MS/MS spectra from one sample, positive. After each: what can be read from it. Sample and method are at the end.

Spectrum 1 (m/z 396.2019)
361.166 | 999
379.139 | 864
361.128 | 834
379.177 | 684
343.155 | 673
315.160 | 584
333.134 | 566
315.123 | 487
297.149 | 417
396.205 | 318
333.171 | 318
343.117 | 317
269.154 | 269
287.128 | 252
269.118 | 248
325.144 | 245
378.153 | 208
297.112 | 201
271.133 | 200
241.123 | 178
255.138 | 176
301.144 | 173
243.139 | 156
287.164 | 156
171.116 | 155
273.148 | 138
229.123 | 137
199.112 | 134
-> Ion C20H30NO7+, likely [M+NH4]+ of C20H26O7; structure open. Retention 315 s.
Fragment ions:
  m/z 171.116 C13H15+
  m/z 199.112 C14H15O+
  m/z 229.123 C15H17O2+
  m/z 243.139 C16H19O2+
  m/z 255.138 C17H19O2+
  m/z 269.118 C17H17O3+
  m/z 269.154 C18H21O2+
  m/z 271.133 C17H19O3+
  m/z 273.148 C17H21O3+
  m/z 287.128 C17H19O4+
  m/z 287.164 C18H23O3+
  m/z 297.112 C18H17O4+ loss of C2H13NO3
  m/z 297.149 C19H21O3+ loss of CH9NO4
  m/z 301.144 C18H21O4+ loss of C2H9NO3
  m/z 315.123 C18H19O5+ loss of C2H11NO2
  m/z 315.160 C19H23O4+ loss of CH7NO3
  m/z 325.144 C20H21O4+ loss of H9NO3
  m/z 333.134 C18H21O6+ loss of C2H9NO
  m/z 333.171 C19H25O5+ loss of CH5NO2
  m/z 343.155 C20H23O5+ loss of 2 H2O + NH3
  m/z 361.166 C20H25O6+ loss of H2O + NH3
  m/z 396.205 precursor

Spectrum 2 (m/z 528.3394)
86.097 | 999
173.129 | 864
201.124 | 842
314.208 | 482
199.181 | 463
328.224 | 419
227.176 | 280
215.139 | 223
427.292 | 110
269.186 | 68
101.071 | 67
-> Ion C25H46N5O7+, likely [M+H]+ of C25H45N5O7; structure open. Retention 316 s.
Fragment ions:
  m/z 86.097 C5H12N+
  m/z 101.071 C4H9N2O+
  m/z 173.129 C8H17N2O2+
  m/z 199.181 C11H23N2O+
  m/z 201.124 C9H17N2O3+
  m/z 215.139 C10H19N2O3+
  m/z 227.176 C12H23N2O2+
  m/z 269.186 C14H25N2O3+
  m/z 314.208 C15H28N3O4+
  m/z 328.224 C16H30N3O4+
  m/z 427.292 C21H39N4O5+

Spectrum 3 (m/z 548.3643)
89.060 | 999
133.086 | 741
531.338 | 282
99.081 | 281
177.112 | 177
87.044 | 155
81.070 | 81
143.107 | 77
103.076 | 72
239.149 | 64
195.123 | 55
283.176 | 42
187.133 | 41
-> Ion C24H54NO12+, likely [M+NH4]+ of C24H50O12; structure open. Retention 316 s.
Fragment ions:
  m/z 81.070 C6H9+
  m/z 87.044 C4H7O2+
  m/z 89.060 C4H9O2+
  m/z 99.081 C6H11O+
  m/z 103.076 C5H11O2+
  m/z 133.086 C6H13O3+
  m/z 143.107 C8H15O2+
  m/z 177.112 C8H17O4+
  m/z 187.133 C10H19O3+
  m/z 195.123 C8H19O5+
  m/z 239.149 C10H23O6+
  m/z 283.176 C12H27O7+
  m/z 531.338 C24H51O12+ loss of NH3

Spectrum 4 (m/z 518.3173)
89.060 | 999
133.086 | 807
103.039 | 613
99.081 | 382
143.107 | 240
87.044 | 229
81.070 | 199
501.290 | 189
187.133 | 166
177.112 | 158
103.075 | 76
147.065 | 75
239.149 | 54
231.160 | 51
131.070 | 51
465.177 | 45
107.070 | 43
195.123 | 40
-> Ion C22H48NO12+, likely [M+NH4]+ of C22H44O12; structure open. Retention 317 s.
Fragment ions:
  m/z 81.070 C6H9+
  m/z 87.044 C4H7O2+
  m/z 89.060 C4H9O2+
  m/z 99.081 C6H11O+
  m/z 103.039 C4H7O3+
  m/z 103.075 C5H11O2+
  m/z 107.070 C4H11O3+
  m/z 131.070 C6H11O3+
  m/z 133.086 C6H13O3+
  m/z 143.107 C8H15O2+
  m/z 147.065 C6H11O4+
  m/z 177.112 C8H17O4+
  m/z 187.133 C10H19O3+
  m/z 195.123 C8H19O5+
  m/z 231.160 C12H23O4+
  m/z 239.149 C10H23O6+
  m/z 501.290 C22H45O12+ loss of NH3

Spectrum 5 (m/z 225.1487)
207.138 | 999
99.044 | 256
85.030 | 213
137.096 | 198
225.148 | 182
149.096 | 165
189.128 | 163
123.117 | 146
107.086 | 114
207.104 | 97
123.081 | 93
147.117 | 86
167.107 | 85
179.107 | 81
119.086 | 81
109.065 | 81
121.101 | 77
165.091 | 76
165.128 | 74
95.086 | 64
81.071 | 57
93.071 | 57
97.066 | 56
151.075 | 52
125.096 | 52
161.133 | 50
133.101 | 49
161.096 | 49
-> Ion C13H21O3+, likely [M+H]+ of C13H20O3; structure open. Retention 318 s.
Fragment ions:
  m/z 95.086 C7H11+
  m/z 99.044 C5H7O2+
  m/z 107.086 C8H11+
  m/z 109.065 C7H9O+
  m/z 119.086 C9H11+
  m/z 121.101 C9H13+
  m/z 123.081 C8H11O+
  m/z 123.117 C9H15+
  m/z 125.096 C8H13O+
  m/z 133.101 C10H13+ loss of C3H8O3
  m/z 137.096 C9H13O+ loss of C4H8O2
  m/z 147.117 C11H15+ loss of C2H6O3
  m/z 149.096 C10H13O+ loss of C3H8O2
  m/z 151.075 C9H11O2+ loss of C4H10O
  m/z 161.096 C11H13O+ loss of C2H8O2
  m/z 161.133 C12H17+ loss of CH2O2 + H2O
  m/z 165.091 C10H13O2+ loss of C3H8O
  m/z 165.128 C11H17O+ loss of C2H4O2
  m/z 167.107 C10H15O2+ loss of C3H6O
  m/z 179.107 C11H15O2+ loss of C2H6O
  m/z 189.128 C13H17O+ loss of 2 H2O
  m/z 207.138 C13H19O2+ loss of H2O
  m/z 225.148 precursor

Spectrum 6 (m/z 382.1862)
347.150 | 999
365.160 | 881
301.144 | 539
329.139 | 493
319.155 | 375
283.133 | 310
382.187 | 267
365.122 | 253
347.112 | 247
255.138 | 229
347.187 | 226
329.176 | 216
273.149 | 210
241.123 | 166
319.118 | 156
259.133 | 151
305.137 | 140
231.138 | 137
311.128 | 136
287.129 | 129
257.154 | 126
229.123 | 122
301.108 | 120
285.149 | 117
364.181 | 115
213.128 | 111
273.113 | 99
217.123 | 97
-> Ion C19H28NO7+, likely [M+NH4]+ of C19H24O7; structure open. Retention 318 s.
Fragment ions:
  m/z 213.128 C15H17O+
  m/z 217.123 C14H17O2+
  m/z 229.123 C15H17O2+
  m/z 231.138 C15H19O2+
  m/z 241.123 C16H17O2+
  m/z 255.138 C17H19O2+
  m/z 257.154 C17H21O2+
  m/z 259.133 C16H19O3+
  m/z 273.113 C16H17O4+
  m/z 273.149 C17H21O3+
  m/z 283.133 C18H19O3+ loss of CH9NO4
  m/z 285.149 C18H21O3+ loss of CH7NO4
  m/z 287.129 C17H19O4+ loss of C2H9NO3
  m/z 301.108 C17H17O5+ loss of C2H11NO2
  m/z 301.144 C18H21O4+ loss of CH7NO3
  m/z 311.128 C19H19O4+ loss of H9NO3
  m/z 319.118 C17H19O6+ loss of C2H9NO
  m/z 319.155 C18H23O5+ loss of CH5NO2
  m/z 329.139 C19H21O5+ loss of 2 H2O + NH3
  m/z 347.150 C19H23O6+ loss of H2O + NH3
  m/z 365.160 C19H25O7+ loss of NH3
  m/z 382.187 precursor

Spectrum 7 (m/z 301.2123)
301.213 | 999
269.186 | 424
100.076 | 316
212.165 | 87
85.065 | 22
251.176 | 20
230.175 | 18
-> Ion C15H29N2O4+, likely [M+H]+ of C15H28N2O4; structure open. Retention 318 s.
Fragment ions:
  m/z 85.065 C5H9O+
  m/z 100.076 C5H10NO+
  m/z 212.165 C12H22NO2+ loss of C3H7NO2
  m/z 230.175 C12H24NO3+ loss of C3H5NO
  m/z 251.176 C14H23N2O2+ loss of CH6O2
  m/z 269.186 C14H25N2O3+ loss of CH4O
  m/z 301.213 precursor

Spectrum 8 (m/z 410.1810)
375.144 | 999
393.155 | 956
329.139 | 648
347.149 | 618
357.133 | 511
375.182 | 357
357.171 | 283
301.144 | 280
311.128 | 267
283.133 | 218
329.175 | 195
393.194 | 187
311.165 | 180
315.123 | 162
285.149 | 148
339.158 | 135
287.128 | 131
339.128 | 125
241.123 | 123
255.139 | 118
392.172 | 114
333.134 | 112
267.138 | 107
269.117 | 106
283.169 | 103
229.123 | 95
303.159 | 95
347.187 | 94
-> Ion formula C20H28NO8+; adduct and structure open. Retention 320 s.
Fragment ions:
  m/z 229.123 C15H17O2+
  m/z 241.123 C16H17O2+
  m/z 255.139 C17H19O2+
  m/z 267.138 C18H19O2+
  m/z 269.117 C17H17O3+
  m/z 283.133 C18H19O3+
  m/z 283.169 C19H23O2+
  m/z 285.149 C18H21O3+
  m/z 287.128 C17H19O4+
  m/z 301.144 C18H21O4+
  m/z 303.159 C18H23O4+
  m/z 311.128 C19H19O4+ loss of CH9NO4
  m/z 315.123 C18H19O5+ loss of C2H9NO3
  m/z 329.139 C19H21O5+ loss of CH7NO3
  m/z 333.134 C18H21O6+ loss of C2H7NO2
  m/z 347.149 C19H23O6+ loss of CH5NO2
  m/z 357.133 C20H21O6+ loss of 2 H2O + NH3
  m/z 375.144 C20H23O7+ loss of H2O + NH3
  m/z 392.172 C20H26NO7+ loss of H2O
  m/z 393.155 C20H25O8+ loss of NH3

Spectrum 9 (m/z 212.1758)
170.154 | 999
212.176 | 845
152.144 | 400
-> Ion C11H22N3O+, likely [M+H]+ of C11H21N3O; structure open. Retention 323 s.
Fragment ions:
  m/z 152.144 C10H18N+ loss of CH4N2O
  m/z 170.154 C10H20NO+ loss of CH2N2
  m/z 212.176 precursor

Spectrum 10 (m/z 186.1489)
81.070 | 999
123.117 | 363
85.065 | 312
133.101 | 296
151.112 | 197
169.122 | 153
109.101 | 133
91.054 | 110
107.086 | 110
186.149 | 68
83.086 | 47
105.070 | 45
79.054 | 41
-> Ion formula C10H20NO2+; adduct and structure open. Retention 323 s.
Fragment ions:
  m/z 79.054 C6H7+
  m/z 81.070 C6H9+
  m/z 83.086 C6H11+
  m/z 85.065 C5H9O+
  m/z 91.054 C7H7+ loss of C3H13NO2
  m/z 105.070 C8H9+ loss of C2H11NO2
  m/z 107.086 C8H11+ loss of C2H9NO2
  m/z 109.101 C8H13+ loss of C2H7NO2
  m/z 123.117 C9H15+ loss of CH5NO2
  m/z 133.101 C10H13+ loss of 2 H2O + NH3
  m/z 151.112 C10H15O+ loss of H2O + NH3
  m/z 169.122 C10H17O2+ loss of NH3
  m/z 186.149 precursor

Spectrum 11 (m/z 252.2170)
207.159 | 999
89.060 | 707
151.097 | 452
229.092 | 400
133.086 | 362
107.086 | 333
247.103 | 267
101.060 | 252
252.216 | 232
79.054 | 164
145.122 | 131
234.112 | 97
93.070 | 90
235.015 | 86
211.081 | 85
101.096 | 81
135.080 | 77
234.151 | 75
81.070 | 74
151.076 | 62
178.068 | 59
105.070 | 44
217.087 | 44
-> Ion C12H30NO4+, likely [M+NH4]+ of C12H26O4; structure open. Class: Organooxygen compounds. Retention 324 s.
Fragment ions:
  m/z 79.054 C6H7+
  m/z 81.070 C6H9+
  m/z 89.060 C4H9O2+
  m/z 93.070 C7H9+
  m/z 101.060 C5H9O2+
  m/z 101.096 C6H13O+
  m/z 105.070 C8H9+
  m/z 107.086 C8H11+
  m/z 133.086 C6H13O3+
  m/z 151.097 C6H15O4+
  m/z 207.159 C10H23O4+ loss of C2H7N
  m/z 252.216 precursor

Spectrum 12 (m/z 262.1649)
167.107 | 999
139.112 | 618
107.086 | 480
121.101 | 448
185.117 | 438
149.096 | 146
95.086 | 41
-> Ion formula C12H24NO5+; adduct and structure open. Retention 326 s.
Fragment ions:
  m/z 95.086 C7H11+
  m/z 107.086 C8H11+
  m/z 121.101 C9H13+
  m/z 139.112 C9H15O+
  m/z 149.096 C10H13O+
  m/z 167.107 C10H15O2+ loss of C2H9NO3
  m/z 185.117 C10H17O3+ loss of C2H7NO2

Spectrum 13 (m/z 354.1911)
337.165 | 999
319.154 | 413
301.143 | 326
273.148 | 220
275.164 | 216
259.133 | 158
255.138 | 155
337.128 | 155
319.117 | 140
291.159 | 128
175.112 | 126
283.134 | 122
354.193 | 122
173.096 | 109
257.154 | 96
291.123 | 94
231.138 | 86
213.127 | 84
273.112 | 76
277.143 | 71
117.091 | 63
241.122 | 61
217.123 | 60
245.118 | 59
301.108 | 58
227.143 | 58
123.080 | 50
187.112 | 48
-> Ion C18H28NO6+, likely [M+NH4]+ of C18H24O6; structure open. Retention 326 s.
Fragment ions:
  m/z 117.091 C6H13O2+
  m/z 123.080 C8H11O+
  m/z 173.096 C12H13O+
  m/z 175.112 C12H15O+
  m/z 187.112 C13H15O+
  m/z 213.127 C15H17O+
  m/z 217.123 C14H17O2+
  m/z 227.143 C16H19O+
  m/z 231.138 C15H19O2+
  m/z 241.122 C16H17O2+
  m/z 245.118 C15H17O3+
  m/z 255.138 C17H19O2+ loss of CH9NO4
  m/z 257.154 C17H21O2+ loss of CH7NO4
  m/z 259.133 C16H19O3+ loss of C2H9NO3
  m/z 273.112 C16H17O4+ loss of C2H11NO2
  m/z 273.148 C17H21O3+ loss of CH7NO3
  m/z 275.164 C17H23O3+ loss of CH5NO3
  m/z 277.143 C16H21O4+ loss of C2H7NO2
  m/z 283.134 C18H19O3+ loss of H9NO3
  m/z 291.123 C16H19O5+ loss of C2H9NO
  m/z 291.159 C17H23O4+ loss of CH5NO2
  m/z 301.143 C18H21O4+ loss of 2 H2O + NH3
  m/z 319.154 C18H23O5+ loss of H2O + NH3
  m/z 337.165 C18H25O6+ loss of NH3
  m/z 354.193 precursor

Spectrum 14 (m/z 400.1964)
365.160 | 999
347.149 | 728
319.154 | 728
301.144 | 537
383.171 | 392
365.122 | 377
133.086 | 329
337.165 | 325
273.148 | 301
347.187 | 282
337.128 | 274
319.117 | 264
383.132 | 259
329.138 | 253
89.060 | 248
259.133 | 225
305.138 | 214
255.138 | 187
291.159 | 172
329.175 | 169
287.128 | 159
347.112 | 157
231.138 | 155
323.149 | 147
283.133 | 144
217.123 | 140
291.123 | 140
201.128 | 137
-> Ion C19H30NO8+, likely [M+NH4]+ of C19H26O8; structure open. Retention 327 s.
Fragment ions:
  m/z 89.060 C4H9O2+
  m/z 133.086 C6H13O3+
  m/z 201.128 C14H17O+
  m/z 217.123 C14H17O2+
  m/z 231.138 C15H19O2+
  m/z 255.138 C17H19O2+
  m/z 259.133 C16H19O3+
  m/z 273.148 C17H21O3+
  m/z 283.133 C18H19O3+
  m/z 287.128 C17H19O4+
  m/z 291.123 C16H19O5+
  m/z 291.159 C17H23O4+
  m/z 301.144 C18H21O4+ loss of CH9NO4
  m/z 305.138 C17H21O5+ loss of C2H9NO3
  m/z 319.117 C17H19O6+ loss of C2H11NO2
  m/z 319.154 C18H23O5+ loss of CH7NO3
  m/z 323.149 C17H23O6+ loss of C2H7NO2
  m/z 329.138 C19H21O5+ loss of H9NO3
  m/z 337.128 C17H21O7+ loss of C2H9NO
  m/z 337.165 C18H25O6+ loss of CH5NO2
  m/z 347.149 C19H23O6+ loss of 2 H2O + NH3
  m/z 365.160 C19H25O7+ loss of H2O + NH3
  m/z 383.171 C19H27O8+ loss of NH3

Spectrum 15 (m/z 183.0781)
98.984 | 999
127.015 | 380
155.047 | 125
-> C6H15O4P, seen as [M+H]+; assigned to Triethyl phosphate, CCOP(=O)(OCC)OCC. Retention 327 s.
Fragment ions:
  m/z 98.984 H4O4P+ loss of C6H12
  m/z 127.015 C2H8O4P+ loss of C4H8
  m/z 155.047 C4H12O4P+ loss of C2H4
Structure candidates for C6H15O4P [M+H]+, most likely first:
  Triethyl phosphate, CCOP(=O)(OCC)OCC: 98%
  not listed: 2%

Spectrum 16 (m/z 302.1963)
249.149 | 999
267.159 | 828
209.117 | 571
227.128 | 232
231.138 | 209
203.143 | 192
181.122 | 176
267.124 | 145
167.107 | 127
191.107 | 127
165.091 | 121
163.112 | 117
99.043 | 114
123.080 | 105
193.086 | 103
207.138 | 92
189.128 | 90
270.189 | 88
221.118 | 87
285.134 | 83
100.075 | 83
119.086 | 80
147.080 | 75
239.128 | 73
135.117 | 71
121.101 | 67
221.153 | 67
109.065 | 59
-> Ion formula C15H28NO5+; adduct and structure open. Retention 328 s.
Fragment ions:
  m/z 109.065 C7H9O+
  m/z 119.086 C9H11+
  m/z 121.101 C9H13+
  m/z 123.080 C8H11O+
  m/z 135.117 C10H15+
  m/z 147.080 C10H11O+
  m/z 163.112 C11H15O+
  m/z 165.091 C10H13O2+
  m/z 167.107 C10H15O2+
  m/z 181.122 C11H17O2+
  m/z 189.128 C13H17O+
  m/z 191.107 C12H15O2+
  m/z 203.143 C14H19O+ loss of CH9NO4
  m/z 207.138 C13H19O2+ loss of C2H9NO3
  m/z 209.117 C12H17O3+ loss of C3H11NO2
  m/z 221.118 C13H17O3+ loss of C2H11NO2
  m/z 221.153 C14H21O2+ loss of CH7NO3
  m/z 227.128 C12H19O4+ loss of C3H9NO
  m/z 231.138 C15H19O2+ loss of H9NO3
  m/z 239.128 C13H19O4+ loss of C2H9NO
  m/z 249.149 C15H21O3+ loss of 2 H2O + NH3
  m/z 267.159 C15H23O4+ loss of H2O + NH3

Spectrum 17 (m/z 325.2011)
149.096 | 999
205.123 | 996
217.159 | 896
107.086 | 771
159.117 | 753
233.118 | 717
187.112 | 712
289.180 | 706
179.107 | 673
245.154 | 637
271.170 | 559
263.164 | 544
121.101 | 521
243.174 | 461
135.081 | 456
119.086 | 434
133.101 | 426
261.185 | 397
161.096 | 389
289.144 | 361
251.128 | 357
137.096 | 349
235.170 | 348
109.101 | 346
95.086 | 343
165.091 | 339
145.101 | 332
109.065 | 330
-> Ion formula C18H29O5+; adduct and structure open. Retention 328 s.
Fragment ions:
  m/z 95.086 C7H11+
  m/z 107.086 C8H11+
  m/z 109.065 C7H9O+
  m/z 109.101 C8H13+
  m/z 119.086 C9H11+
  m/z 121.101 C9H13+
  m/z 133.101 C10H13+
  m/z 135.081 C9H11O+
  m/z 137.096 C9H13O+
  m/z 145.101 C11H13+
  m/z 149.096 C10H13O+
  m/z 159.117 C12H15+
  m/z 161.096 C11H13O+
  m/z 165.091 C10H13O2+
  m/z 179.107 C11H15O2+
  m/z 205.123 C13H17O2+
  m/z 217.159 C15H21O+
  m/z 235.170 C15H23O2+ loss of C3H6O3
  m/z 243.174 C17H23O+ loss of CH6O4
  m/z 245.154 C16H21O2+ loss of C2H8O3
  m/z 251.128 C14H19O4+ loss of C4H10O
  m/z 261.185 C17H25O2+ loss of CH2O2 + H2O
  m/z 263.164 C16H23O3+ loss of C2H6O2
  m/z 271.170 C18H23O2+ loss of 3 H2O
  m/z 289.180 C18H25O3+ loss of 2 H2O

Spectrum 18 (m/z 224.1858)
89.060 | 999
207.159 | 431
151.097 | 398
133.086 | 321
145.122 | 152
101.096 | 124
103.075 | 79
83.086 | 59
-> C10H22O4, seen as [M+NH4]+; assigned to Triethylene glycol monobutyl ether, CCCCOCCOCCOCCO. Retention 329 s.
Fragment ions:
  m/z 83.086 C6H11+
  m/z 89.060 C4H9O2+
  m/z 101.096 C6H13O+
  m/z 103.075 C5H11O2+
  m/z 145.122 C8H17O2+ loss of C2H9NO2
  m/z 151.097 C6H15O4+ loss of C4H11N
  m/z 207.159 C10H23O4+ loss of NH3
Structure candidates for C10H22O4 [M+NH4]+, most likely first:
  Triethylene glycol monobutyl ether, CCCCOCCOCCOCCO: 96%
  not listed: 4%

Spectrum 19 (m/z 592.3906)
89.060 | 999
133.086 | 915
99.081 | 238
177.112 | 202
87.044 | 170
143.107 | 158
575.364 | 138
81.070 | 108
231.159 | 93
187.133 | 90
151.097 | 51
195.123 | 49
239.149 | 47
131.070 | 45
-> Ion C26H58NO13+, likely [M+NH4]+ of C26H54O13; structure open. Retention 330 s.
Fragment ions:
  m/z 81.070 C6H9+
  m/z 87.044 C4H7O2+
  m/z 89.060 C4H9O2+
  m/z 99.081 C6H11O+
  m/z 131.070 C6H11O3+
  m/z 133.086 C6H13O3+
  m/z 143.107 C8H15O2+
  m/z 151.097 C6H15O4+
  m/z 177.112 C8H17O4+
  m/z 187.133 C10H19O3+
  m/z 195.123 C8H19O5+
  m/z 231.159 C12H23O4+
  m/z 239.149 C10H23O6+
  m/z 575.364 C26H55O13+ loss of NH3

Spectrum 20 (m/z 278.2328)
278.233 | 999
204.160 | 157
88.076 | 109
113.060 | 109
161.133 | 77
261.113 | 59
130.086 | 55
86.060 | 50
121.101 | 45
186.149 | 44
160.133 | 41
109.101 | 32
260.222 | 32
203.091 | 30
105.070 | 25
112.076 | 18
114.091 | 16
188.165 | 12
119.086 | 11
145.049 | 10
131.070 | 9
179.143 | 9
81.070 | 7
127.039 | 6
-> Ion formula C14H32NO4+; adduct and structure open. Retention 331 s.
Fragment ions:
  m/z 81.070 C6H9+
  m/z 86.060 C4H8NO+
  m/z 88.076 C4H10NO+
  m/z 105.070 C8H9+
  m/z 109.101 C8H13+
  m/z 112.076 C6H10NO+
  m/z 113.060 C6H9O2+
  m/z 114.091 C6H12NO+
  m/z 119.086 C9H11+
  m/z 121.101 C9H13+
  m/z 130.086 C6H12NO2+
  m/z 131.070 C6H11O3+
  m/z 160.133 C8H18NO2+
  m/z 161.133 C12H17+
  m/z 179.143 C12H19O+ loss of C2H13NO3
  m/z 188.165 C10H22NO2+ loss of C4H10O2
  m/z 204.160 C10H22NO3+ loss of C4H10O
  m/z 260.222 C14H30NO3+ loss of H2O
  m/z 278.233 precursor

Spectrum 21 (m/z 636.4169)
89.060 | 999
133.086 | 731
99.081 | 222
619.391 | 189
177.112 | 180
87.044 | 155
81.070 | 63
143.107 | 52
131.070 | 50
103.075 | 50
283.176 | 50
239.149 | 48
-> Ion C28H62NO14+, likely [M+NH4]+ of C28H58O14; structure open. Retention 332 s.
Fragment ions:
  m/z 81.070 C6H9+
  m/z 87.044 C4H7O2+
  m/z 89.060 C4H9O2+
  m/z 99.081 C6H11O+
  m/z 103.075 C5H11O2+
  m/z 131.070 C6H11O3+
  m/z 133.086 C6H13O3+
  m/z 143.107 C8H15O2+
  m/z 177.112 C8H17O4+
  m/z 239.149 C10H23O6+
  m/z 283.176 C12H27O7+
  m/z 619.391 C28H59O14+ loss of NH3

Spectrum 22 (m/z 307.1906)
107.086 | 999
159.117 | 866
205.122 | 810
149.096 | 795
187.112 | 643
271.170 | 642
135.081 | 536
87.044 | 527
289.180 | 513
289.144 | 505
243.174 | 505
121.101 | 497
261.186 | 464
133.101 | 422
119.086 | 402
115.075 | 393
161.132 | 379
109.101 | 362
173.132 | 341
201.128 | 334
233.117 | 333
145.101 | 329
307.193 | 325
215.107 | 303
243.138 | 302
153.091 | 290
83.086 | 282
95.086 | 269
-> Ion formula C18H27O4+; adduct and structure open. Retention 332 s.
Fragment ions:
  m/z 83.086 C6H11+
  m/z 87.044 C4H7O2+
  m/z 95.086 C7H11+
  m/z 107.086 C8H11+
  m/z 109.101 C8H13+
  m/z 115.075 C6H11O2+
  m/z 119.086 C9H11+
  m/z 121.101 C9H13+
  m/z 133.101 C10H13+
  m/z 135.081 C9H11O+
  m/z 145.101 C11H13+
  m/z 149.096 C10H13O+
  m/z 153.091 C9H13O2+
  m/z 159.117 C12H15+
  m/z 161.132 C12H17+
  m/z 173.132 C13H17+
  m/z 187.112 C13H15O+
  m/z 201.128 C14H17O+
  m/z 205.122 C13H17O2+
  m/z 233.117 C14H17O3+ loss of C4H10O
  m/z 243.138 C16H19O2+ loss of C2H8O2
  m/z 243.174 C17H23O+ loss of CH2O2 + H2O
  m/z 261.186 C17H25O2+ loss of CH2O2
  m/z 271.170 C18H23O2+ loss of 2 H2O
  m/z 289.180 C18H25O3+ loss of H2O
  m/z 307.193 precursor

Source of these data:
Source given for the study: environmental samples
Acquired on: Q Exactive
Study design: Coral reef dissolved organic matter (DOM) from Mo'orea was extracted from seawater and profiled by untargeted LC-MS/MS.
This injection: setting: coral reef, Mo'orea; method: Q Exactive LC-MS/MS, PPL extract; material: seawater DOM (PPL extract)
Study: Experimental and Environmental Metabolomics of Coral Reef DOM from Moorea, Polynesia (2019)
